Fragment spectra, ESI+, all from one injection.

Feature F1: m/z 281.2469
55.0544; 349 <C4H7+>
57.0701; 383 <C4H9+>
67.0542; 259 <C5H7+>
69.0698; 1000 <C5H9+>
71.0855; 236 <C5H11+>
81.0698; 577 <C6H9+>
83.0854; 948 <C6H11+ (loss of C12H22O2)>
93.0698; 229 <C7H9+ (loss of C11H24O2)>
95.0854; 697 <C7H11+ (loss of C11H22O2)>
97.1010; 970 <C7H13+ (loss of C11H20O2)>
105.0697; 179 <C8H9+ (loss of C10H24O2)>
107.0853; 230 <C8H11+ (loss of C10H22O2)>
109.1010; 463 <C8H13+ (loss of C10H20O2)>
111.1166; 466 <C8H15+ (loss of C10H18O2)>
119.0853; 250 <C9H11+ (loss of C9H22O2)>
121.1010; 299 <C9H13+ (loss of C9H20O2)>
123.1166; 266 <C9H15+ (loss of C9H18O2)>
133.1010; 352 <C10H13+ (loss of C8H20O2)>
135.1167; 237 <C10H15+ (loss of C8H18O2)>
147.1165; 333 <C11H15+ (loss of C7H18O2)>
149.1322; 250 <C11H17+ (loss of C7H16O2)>
161.1321; 294
163.1478; 172 <C12H19+ (loss of C6H14O2)>
165.1271; 168 <C11H17O+ (loss of C7H16O)>
175.1479; 232
189.1636; 184
245.2259; 673 <C18H29+ (loss of 2 H2O)>
263.2365; 443 <C18H31O+ (loss of H2O)>
-> The ion is C18H33O2+. Class: Fatty Acyls. RT 0.0 min.

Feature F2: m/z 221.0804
69.0334; 375 <C4H5O+ (loss of C8H8O3)>
81.0697; 26 <C6H9+ (loss of C6H4O4)>
83.0490; 55 <C5H7O+ (loss of C7H6O3)>
95.0854; 37
111.0438; 634 <C6H7O2+ (loss of C6H6O2)>
137.0231; 42 <C7H5O3+ (loss of C5H8O)>
149.0594; 24
165.0542; 53 <C9H9O3+ (loss of C3H4O)>
175.0750; 48 <C11H11O2+ (loss of CH2O2)>
177.0543; 51 <C10H9O3+ (loss of C2H4O)>
179.0700; 20
191.0700; 53 <C11H11O3+ (loss of CH2O)>
193.0856; 112 <C11H13O3+ (loss of CO)>
203.0700; 21
221.0803; 1000 <C12H13O4+ (precursor)>
-> The ion is C12H13O4+. RT 0.0 min.

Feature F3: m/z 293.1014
197.0593; 34 <C13H9O2+ (loss of C2H8O4)>
201.0906; 69 <C13H13O2+ (loss of C2H4O4)>
211.0750; 40 <C14H11O2+ (loss of CH6O4)>
213.0906; 52 <C14H13O2+ (loss of CH4O4)>
229.0854; 240 <C14H13O3+ (loss of CH2O2 + H2O)>
231.1012; 50 <C14H15O3+ (loss of CH2O3)>
239.0696; 76 <C15H11O3+ (loss of 3 H2O)>
257.0803; 1000 <C15H13O4+ (loss of 2 H2O)>
258.0837; 83
275.0909; 297 <C15H15O5+ (loss of H2O)>
293.1013; 36 <C15H17O6+ (precursor)>
-> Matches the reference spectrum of Altenuene. Formula C15H16O6, ion [M+H]+, structure COc1cc(O)c2c(c1)C1=CC(O)C(O)CC1(C)OC2=O. RT 0.1 min.

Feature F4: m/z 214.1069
57.0701; 105 <C4H9+ (loss of C6H7NO4)>
85.0646; 68 <C5H9O+ (loss of C5H7NO3)>
86.0962; 74 <C5H12N+ (loss of C5H4O4)>
172.0964; 1000 <C8H14NO3+ (loss of C2H2O)>
173.1000; 47
214.1070; 173 <C10H16NO4+ (precursor)>
-> Ion C10H16NO4+, likely [M+H]+ of C10H15NO4; structure open. RT 0.1 min.

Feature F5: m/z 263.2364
57.0701; 125 <C4H9+>
67.0542; 319 <C5H7+ (loss of C13H24O)>
69.0698; 113 <C5H9+ (loss of C13H22O)>
81.0697; 595 <C6H9+ (loss of C12H22O)>
83.0854; 122 <C6H11+ (loss of C12H20O)>
93.0697; 152 <C7H9+ (loss of C11H22O)>
95.0853; 617 <C7H11+ (loss of C11H20O)>
105.0697; 114 <C8H9+ (loss of C10H22O)>
107.0854; 134 <C8H11+ (loss of C10H20O)>
109.1010; 453 <C8H13+ (loss of C10H18O)>
119.0853; 152 <C9H11+ (loss of C9H20O)>
121.1009; 203 <C9H13+ (loss of C9H18O)>
123.1166; 228 <C9H15+ (loss of C9H16O)>
133.1009; 219 <C10H13+ (loss of C8H18O)>
135.1166; 147 <C10H15+ (loss of C8H16O)>
137.1323; 102 <C10H17+ (loss of C8H14O)>
147.1165; 201 <C11H15+ (loss of C7H16O)>
149.1322; 162 <C11H17+ (loss of C7H14O)>
161.1321; 169 <C12H17+ (loss of C6H14O)>
163.1478; 127 <C12H19+ (loss of C6H12O)>
165.1635; 139 <C12H21+ (loss of C6H10O)>
175.1478; 141 <C13H19+ (loss of C5H12O)>
179.1790; 84 <C13H23+ (loss of C5H8O)>
189.1634; 94 <C14H21+ (loss of C4H10O)>
217.0491; 164
219.0646; 145
245.2259; 665 <C18H29+ (loss of H2O)>
263.2364; 1000 <C18H31O+ (precursor)>
-> The ion is C18H31O+. Class: Fatty Acyls. RT 0.1 min.

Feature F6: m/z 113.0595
57.0337; 55 <C3H5O+ (loss of C3H4O)>
67.0542; 173 <C5H7+ (loss of CH2O2)>
69.0334; 645 <C4H5O+ (loss of C2H4O)>
69.0698; 68 <C5H9+ (loss of CO2)>
70.0287; 33
70.0367; 20
71.0490; 75 <C4H7O+ (loss of C2H2O)>
72.9370; 52
79.0541; 21
85.0646; 35 <C5H9O+ (loss of CO)>
90.9475; 38
95.0489; 79 <C6H7O+ (loss of H2O)>
95.0853; 194
96.0077; 21
96.0806; 24
113.0594; 1000 <C6H9O2+ (precursor)>
-> The ion is C6H9O2+. RT 0.1 min.
Chance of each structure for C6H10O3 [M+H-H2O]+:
- (Hydroxyethyl)methacrylate, C=C(C)C(=O)OCCO, p=0.14
- something else, p=0.86

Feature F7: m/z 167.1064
55.0544; 42 <C4H7+ (loss of C6H8O2)>
67.0542; 61 <C5H7+ (loss of C5H8O2)>
69.0698; 71 <C5H9+ (loss of C5H6O2)>
79.0541; 126 <C6H7+ (loss of C4H8O2)>
81.0697; 95 <C6H9+ (loss of C4H6O2)>
83.0490; 81 <C5H7O+ (loss of C5H8O)>
83.0854; 50 <C6H11+ (loss of C4H4O2)>
93.0697; 214 <C7H9+ (loss of C3H6O2)>
95.0490; 64 <C6H7O+ (loss of C4H8O)>
95.0853; 60 <C7H11+ (loss of C3H4O2)>
97.0283; 43 <C5H5O2+ (loss of C5H10)>
97.0646; 136 <C6H9O+ (loss of C4H6O)>
107.0490; 52 <C7H7O+ (loss of C3H8O)>
107.0853; 139 <C8H11+ (loss of C2H4O2)>
111.0439; 67 <C6H7O2+ (loss of C4H8)>
111.0802; 50 <C7H11O+ (loss of C3H4O)>
121.0646; 299 <C8H9O+ (loss of C2H6O)>
121.1009; 141 <C9H13+ (loss of CH2O2)>
125.0594; 103 <C7H9O2+ (loss of C3H6)>
131.0852; 40 <C10H11+ (loss of 2 H2O)>
139.0752; 81 <C8H11O2+ (loss of C2H4)>
139.1115; 66 <C9H15O+ (loss of CO)>
149.0231; 45
149.0592; 101
149.0958; 84 <C10H13O+ (loss of H2O)>
149.1322; 77
150.0543; 68
167.1063; 1000 <C10H15O2+ (precursor)>
-> Ion C10H15O2+, likely [M+H]+ of C10H14O2; structure open. RT 0.1 min.

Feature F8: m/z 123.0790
53.0388; 36
55.0545; 63 <C4H7+ (loss of C4H4O)>
57.0701; 30
67.0542; 467 <C5H7+ (loss of C3H4O)>
79.0541; 213 <C6H7+ (loss of C2H4O)>
81.0697; 1000 <C6H9+ (loss of C2H2O)>
82.0524; 706
82.0730; 37
95.0490; 715 <C6H7O+ (loss of C2H4)>
95.0854; 163 <C7H11+ (loss of CO)>
96.0442; 80
96.0522; 35
105.0334; 45
123.0800; 168 <C8H11O+ (precursor)>
-> The ion is C8H11O+. RT 0.1 min.

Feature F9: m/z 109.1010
53.0389; 53 <C4H5+ (loss of C4H8)>
55.0545; 68 <C4H7+ (loss of C4H6)>
67.0542; 1000 <C5H7+ (loss of C3H6)>
68.0575; 33
79.0541; 64 <C6H7+ (loss of C2H6)>
81.0334; 113
81.0697; 281 <C6H9+ (loss of C2H4)>
107.0854; 31
109.1010; 835 <C8H13+ (precursor)>
-> The ion is C8H13+. RT 0.1 min.

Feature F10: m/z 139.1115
55.0181; 75 <C3H3O+ (loss of C6H12)>
55.0545; 186 <C4H7+ (loss of C5H8O)>
57.0337; 113 <C3H5O+ (loss of C6H10)>
65.0386; 101 <C5H5+ (loss of C4H10O)>
67.0542; 174 <C5H7+ (loss of C4H8O)>
69.0335; 168 <C4H5O+ (loss of C5H10)>
69.0699; 237 <C5H9+ (loss of C4H6O)>
71.0491; 69 <C4H7O+ (loss of C5H8)>
79.0541; 251 <C6H7+ (loss of C3H8O)>
81.0697; 233 <C6H9+ (loss of C3H6O)>
83.0490; 645 <C5H7O+ (loss of C4H8)>
83.0854; 72 <C6H11+ (loss of C3H4O)>
91.0540; 70 <C7H7+ (loss of C2H8O)>
93.0333; 190
93.0697; 564 <C7H9+ (loss of C2H6O)>
95.0490; 225 <C6H7O+ (loss of C3H8)>
95.0854; 308 <C7H11+ (loss of C2H4O)>
97.0283; 228
97.0647; 559 <C6H9O+ (loss of C3H6)>
111.0439; 436
111.0802; 169 <C7H11O+ (loss of C2H4)>
111.9682; 52
112.0390; 44
116.9722; 101
121.0282; 538
121.0646; 112
121.1009; 264 <C9H13+ (loss of H2O)>
139.1115; 1000 <C9H15O+ (precursor)>
-> The ion is C9H15O+. RT 0.1 min.

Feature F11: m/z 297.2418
55.0544; 255 <C4H7+>
57.0701; 597 <C4H9+>
67.0542; 547 <C5H7+>
69.0699; 520 <C5H9+>
71.0855; 903 <C5H11+>
79.0541; 139 <C6H7+>
81.0698; 903 <C6H9+>
83.0853; 432 <C6H11+>
85.1011; 296 <C6H13+>
93.0697; 245 <C7H9+>
95.0854; 1000 <C7H11+>
97.1010; 508 <C7H13+>
99.0803; 656 <C6H11O+ (loss of C12H22O2)>
107.0853; 363 <C8H11+ (loss of C10H22O3)>
109.1010; 580 <C8H13+ (loss of C10H20O3)>
121.1010; 296 <C9H13+ (loss of C9H20O3)>
123.1165; 339 <C9H15+ (loss of C9H18O3)>
125.0958; 304 <C8H13O+ (loss of C10H20O2)>
135.1167; 318 <C10H15+ (loss of C8H18O3)>
137.1324; 174 <C10H17+ (loss of C8H16O3)>
147.1166; 309 <C11H15+ (loss of C7H18O3)>
153.1270; 160 <C10H17O+ (loss of C8H16O2)>
163.1479; 209 <C12H19+ (loss of C6H14O3)>
183.1375; 240 <C11H19O2+ (loss of C7H14O)>
189.1116; 147
257.2473; 318
261.2204; 228 <C18H29O+ (loss of 2 H2O)>
279.2315; 730 <C18H31O2+ (loss of H2O)>
-> The ion is C18H33O3+. RT 0.1 min.

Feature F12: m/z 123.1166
53.0388; 40
55.0544; 67 <C4H7+ (loss of C5H8)>
57.0701; 31
67.0542; 476 <C5H7+ (loss of C4H8)>
79.0541; 208 <C6H7+ (loss of C3H8)>
81.0697; 1000 <C6H9+ (loss of C3H6)>
82.0524; 669
82.0729; 43
95.0489; 724
95.0853; 157 <C7H11+ (loss of C2H4)>
96.0441; 82
96.0522; 36
105.0333; 49
123.1165; 309 <C9H15+ (precursor)>
-> The ion is C9H15+. RT 0.1 min.

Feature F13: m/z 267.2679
55.0544; 241 <C4H7+>
57.0701; 980 <C4H9+>
67.0542; 488 <C5H7+>
69.0698; 490 <C5H9+ (loss of C13H26O)>
71.0855; 853 <C5H11+ (loss of C13H24O)>
79.0541; 92 <C6H7+ (loss of C12H28O)>
81.0698; 734 <C6H9+ (loss of C12H26O)>
82.0730; 103
83.0854; 449 <C6H11+ (loss of C12H24O)>
85.1010; 437 <C6H13+ (loss of C12H22O)>
93.0698; 135 <C7H9+ (loss of C11H26O)>
95.0854; 1000 <C7H11+ (loss of C11H24O)>
96.0886; 105
97.1010; 339 <C7H13+ (loss of C11H22O)>
99.0802; 97 <C6H11O+ (loss of C12H24)>
107.0853; 110 <C8H11+ (loss of C10H24O)>
109.1010; 480 <C8H13+ (loss of C10H22O)>
111.1166; 144 <C8H15+ (loss of C10H20O)>
119.0853; 84
121.1009; 130 <C9H13+ (loss of C9H22O)>
123.1166; 180 <C9H15+ (loss of C9H20O)>
133.1009; 89
135.1167; 89 <C10H15+ (loss of C8H20O)>
136.0618; 218
136.1199; 89
137.1319; 87 <C10H17+ (loss of C8H18O)>
248.2451; 155
249.1847; 112
-> Ion C18H35O+, likely [M+H]+ of C18H34O; structure open. RT 0.1 min.
Chance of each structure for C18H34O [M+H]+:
- octadec-1-yn-3-ol, C#CC(O)CCCCCCCCCCCCCCC, p=0.05
- octadec-1-en-5-one, C=CCCC(=O)CCCCCCCCCCCCC, p=0.05
- octadec-17-en-6-one, C=CCCCCCCCCCCC(=O)CCCCC, p=0.04
- something else, p=0.86

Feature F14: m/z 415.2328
58.0653; 1000 <C3H8N+>
86.0962; 74 <C5H12N+>
115.0863; 53 <C5H11N2O+>
119.0854; 135
132.0807; 113 <C9H10N+>
171.1488; 174 <C9H19N2O+>
188.0706; 38 <C11H10NO2+>
189.1018; 145 <C11H13N2O+>
199.1439; 76 <C10H19N2O2+>
210.1601; 40 <C11H20N3O+>
217.0968; 134 <C12H13N2O2+ (loss of C10H18N2O2)>
238.1544; 86 <C12H20N3O2+ (loss of C10H11NO2)>
256.1802; 234 <C16H22N3+ (loss of C6H9NO4)>
257.1845; 34
284.1744; 40 <C17H22N3O+ (loss of C5H9NO3)>
302.1505; 85
312.1698; 471 <C18H22N3O2+ (loss of C4H9NO2)>
313.1743; 50
330.1802; 117 <C18H24N3O3+ (loss of C4H7NO)>
358.2115; 62 <C20H28N3O3+ (loss of C2H3NO)>
415.2325; 115 <C22H31N4O4+ (precursor)>
-> Level 2: Tentoxin | C22H30N4O4 | [M+H]+ | CC(C)CC1NC(=O)C(C)N(C)C(=O)CNC(=O)C(=Cc2ccccc2)N(C)C1=O Regioisomers cannot be ruled out by MS2. RT 0.1 min.

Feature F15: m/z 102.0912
55.0545; 222 <C4H7+ (loss of CH5NO)>
56.0497; 169 <C3H6N+ (loss of C2H6O)>
56.0578; 33
57.0337; 58 <C3H5O+ (loss of C2H7N)>
57.0701; 471 <C4H9+ (loss of CH3NO)>
58.0653; 22 <C3H8N+ (loss of C2H4O)>
58.0734; 15
59.0493; 68 <C3H7O+ (loss of C2H5N)>
59.0605; 87
60.0446; 57 <C2H6NO+ (loss of C3H6)>
67.0542; 33 <C5H7+ (loss of H2O + NH3)>
73.0522; 29
74.0599; 39 <C3H8NO+ (loss of C2H4)>
75.0440; 26
83.0490; 107
84.0444; 14
84.0523; 17
84.0807; 169 <C5H10N+ (loss of H2O)>
85.0283; 209
85.0647; 68 <C5H9O+ (loss of NH3)>
97.0074; 15
102.0912; 1000 <C5H12NO+ (precursor)>
-> The ion is C5H12NO+. RT 0.1 min.

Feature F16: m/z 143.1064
55.0181; 257 <C3H3O+ (loss of C5H12O)>
55.0545; 1000 <C4H7+ (loss of C4H8O2)>
57.0336; 172 <C3H5O+ (loss of C5H10O)>
57.0700; 224 <C4H9+ (loss of C4H6O2)>
67.0543; 153 <C5H7+ (loss of C3H8O2)>
69.0335; 260 <C4H5O+ (loss of C4H10O)>
69.0699; 838 <C5H9+ (loss of C3H6O2)>
71.0491; 371 <C4H7O+ (loss of C4H8O)>
73.0283; 952 <C3H5O2+ (loss of C5H10)>
79.0541; 354 <C6H7+ (loss of C2H8O2)>
81.0698; 400 <C6H9+ (loss of C2H6O2)>
83.0490; 581 <C5H7O+ (loss of C3H8O)>
83.0853; 648 <C6H11+ (loss of C2H4O2)>
84.0442; 143
85.0282; 271 <C4H5O2+ (loss of C4H10)>
85.0647; 201 <C5H9O+ (loss of C3H6O)>
87.0441; 145 <C4H7O2+ (loss of C4H8)>
97.0284; 207
97.0647; 637 <C6H9O+ (loss of C2H6O)>
97.1010; 618 <C7H13+ (loss of CH2O2)>
98.0599; 187
107.0853; 312 <C8H11+ (loss of 2 H2O)>
116.9717; 627
117.9795; 199
125.0232; 459
125.0594; 253
125.0959; 357 <C8H13O+ (loss of H2O)>
143.1064; 956 <C8H15O2+ (precursor)>
-> Level 4: C8H15O2+. RT 0.1 min.

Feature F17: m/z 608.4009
58.0654; 174 <C3H8N+>
69.0700; 44 <C5H9+>
70.0652; 32
86.0599; 65 <C4H8NO+>
100.1120; 156 <C6H14N+>
114.0547; 388 <C5H8NO2+>
157.0969; 316 <C7H13N2O2+>
166.1209; 34
175.1073; 54 <C7H15N2O3+>
184.1325; 30
194.1172; 1000 <C11H16NO2+>
195.1212; 33
212.1281; 164 <C11H18NO3+>
213.1592; 156 <C11H21N2O2+>
224.1624; 33
271.1645; 69 <C13H23N2O4+>
283.1653; 43 <C14H23N2O4+>
340.2222; 118 <C17H30N3O4+>
368.2539; 132 <C19H34N3O4+>
383.1367; 44
439.2001; 32
453.3054; 612 <C23H41N4O5+ (loss of C8H13NO2)>
454.3089; 51
481.3007; 651 <C24H41N4O6+ (loss of C7H13NO)>
482.3041; 39
495.2668; 50
552.5332; 37
608.3985; 330 <C31H54N5O7+ (precursor)>
-> Ion C31H54N5O7+, likely [M+H]+ of C31H53N5O7; structure open. Class: Peptidomimetics. RT 0.1 min.
Chance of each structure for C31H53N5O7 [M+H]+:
- CCC(C)C1NC(=O)C2CCCN2C(=O)C(C(C)CC)OC(=O)CCNC(=O)C(C)N(C)C(=O)C(C(C)CC)N(C)C1=O, p=0.07
- CCC(C)C1N=C(O)C2CCCN2C(=O)C(CC(C)C)OC(=O)CCN=C(O)C(C)N(C)C(=O)C(C(C)CC)N(C)C1=O, p=0.06
- something else, p=0.87

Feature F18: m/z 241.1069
55.0545; 130 <C4H7+ (loss of C8H10O5)>
57.0701; 545 <C4H9+ (loss of C8H8O5)>
58.0734; 152
67.0543; 171 <C5H7+ (loss of C7H10O5)>
69.0335; 164 <C4H5O+ (loss of C8H12O4)>
69.0699; 236 <C5H9+ (loss of C7H8O5)>
71.0491; 506 <C4H7O+ (loss of C8H10O4)>
71.0855; 364 <C5H11+ (loss of C7H6O5)>
81.0698; 292 <C6H9+ (loss of C6H8O5)>
83.0854; 208 <C6H11+ (loss of C6H6O5)>
85.1010; 174 <C6H13+ (loss of C6H4O5)>
95.0854; 346 <C7H11+ (loss of C5H6O5)>
96.0887; 138
97.1010; 130 <C7H13+ (loss of C5H4O5)>
109.1010; 164 <C8H13+ (loss of C4H4O5)>
111.0438; 208 <C6H7O2+ (loss of C6H10O3)>
113.0596; 135 <C6H9O2+ (loss of C6H8O3)>
121.1009; 121 <C9H13+ (loss of C3H4O5)>
135.1166; 111 <C10H15+ (loss of C2H2O5)>
153.0544; 267 <C8H9O3+ (loss of C4H8O2)>
171.0648; 117 <C8H11O4+ (loss of C4H6O)>
179.0699; 128 <C10H11O3+ (loss of C2H6O2)>
181.0855; 310 <C10H13O3+ (loss of C2H4O2)>
197.0807; 165 <C10H13O4+ (loss of C2H4O)>
205.0856; 139 <C12H13O3+ (loss of 2 H2O)>
222.0840; 534
223.0967; 1000 <C12H15O4+ (loss of H2O)>
241.1049; 234 <C12H17O5+ (precursor)>
-> Ion C12H17O5+, likely [M+H]+ of C12H16O5; structure open. RT 0.1 min.

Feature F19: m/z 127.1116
53.0388; 119 <C4H5+ (loss of C4H10O)>
55.0545; 186 <C4H7+ (loss of C4H8O)>
57.0337; 285 <C3H5O+ (loss of C5H10)>
57.0701; 224 <C4H9+ (loss of C4H6O)>
59.0493; 110 <C3H7O+ (loss of C5H8)>
63.9949; 79
67.0179; 84
67.0542; 645 <C5H7+ (loss of C3H8O)>
69.0334; 132 <C4H5O+ (loss of C4H10)>
69.0699; 96 <C5H9+ (loss of C3H6O)>
71.0127; 84
71.0491; 288 <C4H7O+ (loss of C4H8)>
79.0541; 151 <C6H7+ (loss of C2H8O)>
81.0334; 674
81.0698; 1000 <C6H9+ (loss of C2H6O)>
82.0650; 140
83.0490; 179 <C5H7O+ (loss of C3H8)>
83.0855; 87 <C6H11+ (loss of C2H4O)>
85.0283; 245
85.0507; 95
85.0647; 279 <C5H9O+ (loss of C3H6)>
99.0440; 281
99.0804; 80 <C6H11O+ (loss of C2H4)>
109.0282; 479
109.0647; 409
109.1010; 455 <C8H13+ (loss of H2O)>
111.0914; 89
127.1116; 207 <C8H15O+ (precursor)>
-> Ion C8H15O+, likely [M+H]+ of C8H14O; structure open. RT 0.1 min.

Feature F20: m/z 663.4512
57.0701; 125
327.0772; 184 <C18H16O4P+>
383.1395; 430 <C22H24O4P+>
384.1431; 35
439.2021; 625 <C26H32O4P+>
440.2050; 93
495.2646; 1000 <C30H40O4P+ (loss of C12H24)>
496.2686; 171
551.3274; 330 <C34H48O4P+ (loss of C8H16)>
552.3318; 80
607.3906; 250 <C38H56O4P+ (loss of C4H8)>
663.4507; 34 <C42H64O4P+ (precursor)>
-> Neutral formula C42H63O4P ([M+H]+); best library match Tris(2,4-di-tert-butylphenyl)phosphate, SMILES CC(C)(C)c1ccc(OP(=O)(Oc2ccc(C(C)(C)C)cc2C(C)(C)C)Oc2ccc(C(C)(C)C)cc2C(C)(C)C)c(C(C)(C)C)c1. Compound class: Organic phosphoric acids and derivatives. RT 0.2 min.

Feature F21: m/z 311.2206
55.0544; 180 <C4H7+>
57.0701; 234 <C4H9+>
67.0542; 342 <C5H7+>
69.0699; 278 <C5H9+>
71.0855; 284 <C5H11+>
79.0542; 119 <C6H7+>
81.0697; 390 <C6H9+>
83.0854; 279 <C6H11+>
85.1009; 88 <C6H13+>
93.0697; 165 <C7H9+>
95.0853; 320 <C7H11+>
97.0647; 107 <C6H9O+>
97.1011; 263 <C7H13+>
99.0804; 100 <C6H11O+>
107.0852; 187 <C8H11+>
109.1010; 192 <C8H13+>
111.0802; 97 <C7H11O+>
121.1010; 124 <C9H13+ (loss of C9H18O4)>
123.1164; 103 <C9H15+ (loss of C9H16O4)>
125.0960; 164 <C8H13O+ (loss of C10H18O3)>
133.1013; 78 <C10H13+ (loss of C8H18O4)>
135.1166; 121 <C10H15+ (loss of C8H16O4)>
139.1117; 87 <C9H15O+ (loss of C9H16O3)>
149.1323; 110 <C11H17+ (loss of C7H14O4)>
275.1992; 136 <C18H27O2+ (loss of 2 H2O)>
292.2263; 278
293.2097; 1000 <C18H29O3+ (loss of H2O)>
294.2137; 107
-> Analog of FA 18:2;O; mass difference +13.9793, +O -H2. Likely C18H30O4, observed as [M+H]+. Likely change: CH2 oxidized to a carbonyl. The formula is firmer than the structure. RT 0.2 min.

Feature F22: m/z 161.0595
55.0181; 62 <C3H3O+ (loss of C7H6O)>
68.0494; 76
69.0336; 67 <C4H5O+ (loss of C6H4O)>
79.0541; 75 <C6H7+ (loss of C4H2O2)>
81.0697; 81
91.0541; 198 <C7H7+ (loss of C3H2O2)>
93.0446; 146
93.0697; 60
96.0443; 66
97.0284; 60 <C5H5O2+ (loss of C5H4)>
105.0697; 903 <C8H9+ (loss of C2O2)>
113.0230; 76
115.0542; 93 <C9H7+ (loss of CH2O2)>
116.9717; 59
117.0697; 79 <C9H9+ (loss of CO2)>
118.0650; 69
119.0606; 58
119.0854; 335
120.0443; 86
120.0554; 236
120.0806; 81
121.0638; 67
133.0646; 825 <C9H9O+ (loss of CO)>
133.1009; 347
134.0595; 56
134.0696; 77
144.0443; 105
161.0595; 1000 <C10H9O2+ (precursor)>
-> The ion is C10H9O2+. RT 0.2 min.

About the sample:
Species: Alternaria
Instrument: Q Exactive
Study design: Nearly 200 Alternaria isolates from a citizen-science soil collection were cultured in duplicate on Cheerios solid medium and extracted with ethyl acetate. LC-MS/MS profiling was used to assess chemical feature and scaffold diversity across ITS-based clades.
Sample metadata: material: fungal culture extract; method: C18 reverse phase, positive ESI, Q Exactive; time: 3 weeks; extract: ethyl acetate
Dataset: Chemical and Genetic Fungal Diversity
